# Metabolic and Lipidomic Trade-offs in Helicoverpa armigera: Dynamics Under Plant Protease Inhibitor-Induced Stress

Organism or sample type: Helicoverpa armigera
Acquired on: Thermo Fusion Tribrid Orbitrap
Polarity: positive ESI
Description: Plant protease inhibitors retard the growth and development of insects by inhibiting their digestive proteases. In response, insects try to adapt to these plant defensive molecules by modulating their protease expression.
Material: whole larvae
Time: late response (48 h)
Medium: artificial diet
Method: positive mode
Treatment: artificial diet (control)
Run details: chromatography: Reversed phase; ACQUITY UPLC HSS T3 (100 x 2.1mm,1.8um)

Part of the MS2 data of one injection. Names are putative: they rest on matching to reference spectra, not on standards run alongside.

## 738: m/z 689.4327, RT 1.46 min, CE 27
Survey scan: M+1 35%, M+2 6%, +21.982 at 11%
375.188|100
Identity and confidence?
No annotation.

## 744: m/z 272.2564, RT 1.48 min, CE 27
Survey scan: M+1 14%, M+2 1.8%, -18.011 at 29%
254.246|100 <C16H32NO+ loss of H2O>,272.256|21 <precursor>,100.075|11 <C5H10NO+>,86.060|5 <C4H8NO+>
Annotation?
C16H34NO2+; most likely C16H33NO2 as [M+H]+. No structure assigned. Estimated probability 0.80.
Candidates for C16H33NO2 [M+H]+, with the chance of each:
- CCCCCCCCCCCCN1CCOC(O)C1 (in silico) (11%)
- not listed (89%)

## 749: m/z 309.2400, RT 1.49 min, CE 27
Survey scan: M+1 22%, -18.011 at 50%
95.085|100 <C7H11+>,135.116|98 <C10H15+>,121.100|92 <C9H13+>,147.116|85 <C11H15+>,81.069|85 <C6H9+>,277.214|83 <C18H29O2+ loss of CH4O>,107.085|80 <C8H11+>,93.069|72 <C7H9+>,125.095|64 <C8H13O+>,109.101|59 <C8H13+>,149.131|56 <C11H17+>,161.131|50 <C12H17+>,119.085|47 <C9H11+>,133.100|44 <C10H13+>
Annotation?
The ion is C19H33O3+. Estimated probability 1.00.

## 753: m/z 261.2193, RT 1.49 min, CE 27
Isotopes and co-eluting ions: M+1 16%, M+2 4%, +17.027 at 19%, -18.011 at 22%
243.209|100 <C18H27+ loss of H2O>,261.219|59 <precursor>,95.085|44 <C7H11+>,145.100|43 <C11H13+>,109.100|42 <C8H13+>,121.100|41 <C9H13+>,131.085|39 <C10H11+>,161.131|38 <C12H17+>,147.116|36 <C11H15+>,173.131|34 <C13H17+ loss of C5H12O>,133.100|34 <C10H13+>,135.116|34 <C10H15+>,107.085|33 <C8H11+>,93.069|31 <C7H9+>
Annotation?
The ion is C18H29O+. Class: Fatty Acyls. Estimated probability 1.00.

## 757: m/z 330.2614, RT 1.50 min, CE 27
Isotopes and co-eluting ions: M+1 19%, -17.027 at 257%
95.085|100 <C7H11+>,277.214|83 <C18H29O2+ loss of 2 H2O + NH3>,121.100|82 <C9H13+>,109.100|64 <C8H13+>,81.069|59 <C6H9+>,93.069|58 <C7H9+>,107.085|53 <C8H11+>,147.116|51 <C11H15+>,139.111|45 <C9H15O+>,295.225|43 <C18H31O3+ loss of H2O + NH3>,125.095|40 <C8H13O+>,155.105|40 <C9H15O2+>,256.262|35 <C16H34NO+ loss of C2H2O3>,119.085|35 <C9H11+>
Which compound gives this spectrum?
The ion is C18H36NO4+. Another ion of the same compound would help confirm this. Estimated probability 0.96.

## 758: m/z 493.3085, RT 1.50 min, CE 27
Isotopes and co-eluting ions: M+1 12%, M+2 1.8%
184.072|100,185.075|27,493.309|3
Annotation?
Unknown.

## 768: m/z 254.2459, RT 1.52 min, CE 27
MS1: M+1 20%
254.246|100 <precursor>,224.235|16 <C15H30N+ loss of CH2O>,100.075|11 <C5H10NO+>,95.085|9 <C7H11+>,236.236|9 <C16H30N+ loss of H2O>,81.069|7 <C6H9+>,97.101|6 <C7H13+>,86.059|4 <C4H8NO+>,83.085|4 <C6H11+>,79.054|3 <C6H7+>,121.100|3 <C9H13+>,85.101|3 <C6H13+>,93.069|3 <C7H9+>,76.885|2
Which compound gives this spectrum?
The ion is C16H32NO+. Estimated probability 0.98.

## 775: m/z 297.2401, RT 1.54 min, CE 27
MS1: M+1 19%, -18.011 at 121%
95.085|100 <C7H11+>,81.069|89 <C6H9+>,109.100|62 <C8H13+>,279.230|48 <C18H31O2+ loss of H2O>,121.100|44 <C9H13+>,135.116|42 <C10H15+>,113.095|36 <C7H13O+>,85.101|33 <C6H13+>,261.219|33 <C18H29O+ loss of 2 H2O>,97.101|32 <C7H13+>,107.085|32 <C8H11+>,93.069|31 <C7H9+>,133.100|31 <C10H13+>,149.131|29 <C11H17+>
Best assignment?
The ion is C18H33O3+. Estimated probability 1.00.

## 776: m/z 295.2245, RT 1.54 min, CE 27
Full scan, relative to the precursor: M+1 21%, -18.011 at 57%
277.214|100 <C16H30NaO2+ loss of H2O>,95.085|65 <C7H11+>,93.069|62 <C7H9+>,81.069|55 <C6H9+>,107.085|55 <C8H11+>,121.100|51 <C9H13+>,295.226|44 <precursor>,133.100|41 <C10H13+>,151.111|40 <C10H15O+>,97.101|39 <C7H13+>,109.101|38 <C8H13+>,147.116|35 <C11H15+>,135.116|34 <C10H15+>,125.095|34 <C8H13O+>
What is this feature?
The ion is C16H32NaO3+. Another ion of the same compound would help confirm this. Estimated probability 0.96.

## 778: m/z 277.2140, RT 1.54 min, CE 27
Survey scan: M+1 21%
277.214|100 <precursor>,93.069|81 <C7H9+>,107.085|66 <C8H11+>,135.116|65 <C10H15+>,121.100|61 <C9H13+>,95.085|59 <C7H11+>,81.069|47 <C6H9+>,147.116|40 <C11H15+>,109.101|39 <C8H13+>,133.100|37 <C10H13+>,119.085|34 <C9H11+>,161.131|33 <C12H17+>,149.131|33 <C11H17+>,79.054|28 <C6H7+>
What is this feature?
The ion is C18H29O2+. Estimated probability 1.00. Possibly an in-source product of 757.

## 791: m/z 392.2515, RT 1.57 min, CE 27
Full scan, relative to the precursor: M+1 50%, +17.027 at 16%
308.194|100 <C16H26N3O3+ loss of C5H8O>,374.241|61 <C21H32N3O3+ loss of H2O>,392.248|35 <precursor>,207.111|11 <C11H15N2O2+>,224.138|6 <C11H18N3O2+>
What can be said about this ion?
C21H34N3O4+; most likely C21H33N3O4 as [M+H]+. No structure assigned. Estimated probability 0.99.
Candidates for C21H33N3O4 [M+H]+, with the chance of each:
- CC(C)(C)C(=O)Nc1cc(NC(=O)C(C)(C)C)c(O)c(NC(=O)C(C)(C)C)c1 (in silico) (4%)
- CC(C)CC(=O)Nc1cc(NC(=O)CC(C)C)c(O)c(NC(=O)CC(C)C)c1 (in silico) (4%)
- CCCCC(=O)Nc1cc(NC(=O)CCCC)c(O)c(NC(=O)CCCC)c1 (in silico) (3%)
- not listed (89%)

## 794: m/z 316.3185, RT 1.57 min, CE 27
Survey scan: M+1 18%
316.318|100 <precursor>,106.086|28,88.075|7,85.101|3 <C6H13+>,256.262|2 <C16H34NO+ loss of C3H8O>,95.085|2 <C7H11+>,280.233|1,87.043|1 <C4H7O2+>,81.069|1 <C6H9+>,109.100|1
What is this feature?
The ion is C19H42NO2+. Estimated probability 1.00.

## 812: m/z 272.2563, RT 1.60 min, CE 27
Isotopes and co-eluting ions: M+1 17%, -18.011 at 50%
254.246|100 <C16H32NO+ loss of H2O>,272.256|24 <precursor>,100.075|10 <C5H10NO+>,212.236|6 <C14H30N+ loss of C2H4O2>,86.060|5 <C4H8NO+>,88.075|5 <C4H10NO+>,224.235|3
Which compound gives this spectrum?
C16H34NO2+; most likely C16H33NO2 as [M+H]+. No structure assigned. Estimated probability 0.96.

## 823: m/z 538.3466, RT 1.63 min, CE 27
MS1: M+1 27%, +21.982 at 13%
184.072|100 <C5H15NO4P+>,104.106|17 <C5H14NO+>,538.347|9 <precursor>,520.336|5 <C26H51NO7P+ loss of H2O>
Best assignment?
C26H53NO8P+; most likely C26H52NO8P as [M+H]+. No structure assigned. Estimated probability 0.98.

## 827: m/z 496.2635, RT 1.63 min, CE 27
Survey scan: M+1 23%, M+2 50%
311.255|100 <C19H35O3+>,88.039|6 <C3H6NO2+>,237.219|5 <C16H29O+>,355.281|5 <C21H39O4+>,155.009|5 <C3H8O5P+>,106.049|3
What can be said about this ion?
The ion is C22H43NO9P+. Class: Glycerophospholipids. Estimated probability 1.00.

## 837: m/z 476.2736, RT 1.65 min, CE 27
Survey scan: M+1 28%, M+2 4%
335.256|100 <C21H35O3+>,95.085|6 <C7H11+>,81.069|4 <C6H9+>,109.101|4
What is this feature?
The ion is C23H43NO7P+. Estimated probability 0.97.

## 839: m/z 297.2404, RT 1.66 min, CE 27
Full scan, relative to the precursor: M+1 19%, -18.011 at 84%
95.085|100 <C7H11+>,113.095|81 <C7H13O+>,85.101|75 <C6H13+>,81.069|74 <C6H9+>,133.100|56 <C10H13+>,109.101|49 <C8H13+>,149.131|44 <C11H17+>,279.230|42 <C18H31O2+ loss of H2O>,121.100|36 <C9H13+>,135.116|35 <C10H15+>,261.219|30 <C18H29O+ loss of 2 H2O>,107.085|28 <C8H11+>,123.116|27 <C9H15+>,93.069|25 <C7H9+>
Identity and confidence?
The ion is C18H33O3+. Estimated probability 1.00.

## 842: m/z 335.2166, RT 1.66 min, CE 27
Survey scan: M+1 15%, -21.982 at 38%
335.217|100 <precursor>,95.085|23 <C7H11+>,81.069|20 <C6H9+>,93.069|15 <C7H9+>,109.101|12 <C8H13+>,107.085|10 <C8H11+>,121.100|9 <C9H13+>,135.116|7 <C10H15+>,79.054|6 <C6H7+>,91.054|5 <C7H7+>,119.085|5 <C9H11+>,105.069|4 <C8H9+>,133.100|4 <C10H13+>,131.084|4 <C10H11+>
What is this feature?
The ion is C18H32NaO4+. Estimated probability 0.94.

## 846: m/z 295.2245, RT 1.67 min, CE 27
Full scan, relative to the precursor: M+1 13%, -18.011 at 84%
277.214|100 <C18H29O2+ loss of H2O>,95.085|79 <C7H11+>,81.069|66 <C6H9+>,93.069|59 <C7H9+>,107.085|58 <C8H11+>,135.116|48 <C10H15+>,121.100|45 <C9H13+>,151.111|45 <C10H15O+>,97.101|43 <C7H13+>,147.116|42 <C11H15+>,109.101|41 <C8H13+>,133.100|40 <C10H13+>,125.095|37 <C8H13O+>,119.085|36 <C9H11+>
Identity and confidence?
Ion formula probably C18H31O3+. Estimated probability 0.80.

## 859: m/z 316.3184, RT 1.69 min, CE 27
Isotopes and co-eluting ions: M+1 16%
316.318|100 <precursor>,106.086|25,88.075|8,85.101|2 <C6H13+>,254.282|1 <C17H36N+ loss of C2H6O2>,298.307|1 <C19H40NO+ loss of H2O>,280.233|1
Which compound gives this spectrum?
The ion is C19H42NO2+. Estimated probability 1.00.

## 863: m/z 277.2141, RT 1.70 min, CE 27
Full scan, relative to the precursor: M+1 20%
93.069|100 <C7H9+>,277.214|91 <precursor>,135.116|86 <C10H15+>,121.100|73 <C9H13+>,107.085|69 <C8H11+>,81.069|64 <C6H9+>,217.157|56 <C15H21O+ loss of C3H8O>,95.085|55 <C7H11+>,149.131|48 <C11H17+>,209.128|46,109.101|35 <C8H13+>,133.100|33 <C10H13+>,147.116|32 <C11H15+>,161.131|26 <C12H17+>
What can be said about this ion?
The ion is C18H29O2+. Estimated probability 1.00.

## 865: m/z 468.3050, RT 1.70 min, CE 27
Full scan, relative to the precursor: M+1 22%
184.072|100 <C5H15NO4P+>
What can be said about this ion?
The ion is C22H47NO7P+. Estimated probability 1.00.

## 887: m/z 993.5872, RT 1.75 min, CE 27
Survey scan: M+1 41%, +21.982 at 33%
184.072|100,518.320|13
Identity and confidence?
No annotation.

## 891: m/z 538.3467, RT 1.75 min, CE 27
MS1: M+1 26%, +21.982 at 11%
184.072|100 <C5H15NO4P+>,104.106|20 <C5H14NO+>,538.345|11 <precursor>,520.335|6 <C26H51NO7P+ loss of H2O>
What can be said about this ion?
C26H53NO8P+; most likely C26H52NO8P as [M+H]+. No structure assigned. Estimated probability 0.98.

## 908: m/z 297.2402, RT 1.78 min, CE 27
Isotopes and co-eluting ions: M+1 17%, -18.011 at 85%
95.085|100 <C7H11+>,81.069|97 <C6H9+>,123.116|52 <C9H15+>,121.100|52 <C9H13+>,109.101|50 <C8H13+>,279.230|49 <C18H31O2+ loss of H2O>,261.219|32 <C18H29O+ loss of 2 H2O>,85.101|31 <C6H13+>,93.069|31 <C7H9+>,135.116|29 <C10H15+>,133.100|28 <C10H13+>,113.095|27 <C7H13O+>,107.085|26 <C8H11+>,149.131|26 <C11H17+>
Which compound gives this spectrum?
The ion is C18H33O3+. Estimated probability 1.00.

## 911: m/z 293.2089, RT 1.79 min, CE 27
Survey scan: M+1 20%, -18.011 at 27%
293.209|100 <precursor>,275.198|32 <C18H27O2+ loss of H2O>,151.111|27 <C10H15O+>,95.085|26 <C7H11+>,149.095|20 <C10H13O+>,141.090|19 <C8H13O2+>,237.110|19,81.069|19 <C6H9+>,177.126|15 <C12H17O+>,109.100|15 <C8H13+>,95.049|15 <C6H7O+>,125.095|15 <C8H13O+>,121.100|14 <C9H13+>,107.085|14 <C8H11+>
Which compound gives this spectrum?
The ion is C18H29O3+. Estimated probability 1.00.

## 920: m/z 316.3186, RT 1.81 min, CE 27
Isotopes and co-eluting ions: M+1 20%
316.319|100 <precursor>,106.086|19,88.075|6,85.101|1 <C6H13+>,298.308|1 <C19H40NO+ loss of H2O>
Best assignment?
The ion is C19H42NO2+. Estimated probability 1.00.

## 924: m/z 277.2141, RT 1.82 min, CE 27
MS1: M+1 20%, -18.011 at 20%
93.069|100 <C7H9+>,277.214|98 <precursor>,135.116|89 <C10H15+>,217.157|76 <C15H21O+ loss of C3H8O>,95.085|75 <C7H11+>,121.100|70 <C9H13+>,81.069|64 <C6H9+>,107.085|63 <C8H11+>,147.116|48 <C11H15+>,133.100|46 <C10H13+>,149.131|44 <C11H17+>,159.116|38 <C12H15+>,235.167|38 <C15H23O2+ loss of C3H6>,105.069|34 <C8H9+>
What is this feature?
The ion is C18H29O2+. Estimated probability 0.98.

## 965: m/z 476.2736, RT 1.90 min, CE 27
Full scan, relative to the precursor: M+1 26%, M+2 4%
335.256|100 <C21H35O3+>,95.085|6 <C7H11+>,304.261|4 <C20H34NO+>,81.069|4 <C6H9+>,109.101|3,261.219|3
Annotation?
The ion is C23H43NO7P+. Estimated probability 0.97.

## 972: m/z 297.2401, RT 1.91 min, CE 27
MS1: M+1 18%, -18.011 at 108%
95.085|100 <C7H11+>,81.069|85 <C6H9+>,109.101|52 <C8H13+>,279.230|50 <C18H31O2+ loss of H2O>,121.100|49 <C9H13+>,123.116|44 <C9H15+>,85.101|38 <C6H13+>,113.095|35 <C7H13O+>,261.220|31 <C18H29O+ loss of 2 H2O>,133.100|31 <C10H13+>,93.069|31 <C7H9+>,135.116|31 <C10H15+>,149.132|30 <C11H17+>,107.085|28 <C8H11+>
What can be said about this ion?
The ion is C18H33O3+. Estimated probability 1.00.

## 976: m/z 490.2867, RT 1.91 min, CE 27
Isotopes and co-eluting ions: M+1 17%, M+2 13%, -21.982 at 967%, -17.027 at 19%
431.214|100 <C19H37NaO7P+ loss of C3H9N>,146.981|59 <C2H5NaO4P+>,104.106|44 <C5H14NO+>,285.240|39 <C17H33O3+>,490.286|25 <precursor>,207.100|18,86.096|14 <C5H12N+>,337.272|5
What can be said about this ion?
[M+Na]+ of LPC 14:0, C22H46NO7P; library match, given at the level the spectrum supports.

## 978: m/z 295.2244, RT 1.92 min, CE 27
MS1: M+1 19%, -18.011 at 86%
277.214|100 <C18H29O2+ loss of H2O>,81.069|71 <C6H9+>,95.085|69 <C7H11+>,121.100|57 <C9H13+>,133.100|54 <C10H13+>,93.069|52 <C7H9+>,109.100|49 <C8H13+>,107.085|49 <C8H11+>,135.116|48 <C10H15+>,151.111|39 <C10H15O+>,83.085|36 <C6H11+>,147.116|34 <C11H15+>,97.100|29 <C7H13+>,137.095|29 <C9H13O+>
Best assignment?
Ion formula probably C18H31O3+. Estimated probability 0.80.

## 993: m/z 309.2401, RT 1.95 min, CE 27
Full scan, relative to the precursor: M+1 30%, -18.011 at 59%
277.214|100 <C18H29O2+ loss of CH4O>,93.069|65 <C7H9+>,107.085|53 <C8H11+>,81.069|50 <C6H9+>,193.121|49 <C12H17O2+>,95.085|49 <C7H11+>,121.100|48 <C9H13+>,135.116|42 <C10H15+>,109.100|42 <C8H13+>,147.116|42 <C11H15+>,151.111|41 <C10H15O+>,133.100|37 <C10H13+>,125.095|36 <C8H13O+>,119.085|34 <C9H11+>
Annotation?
The ion is C19H33O3+. Estimated probability 1.00.
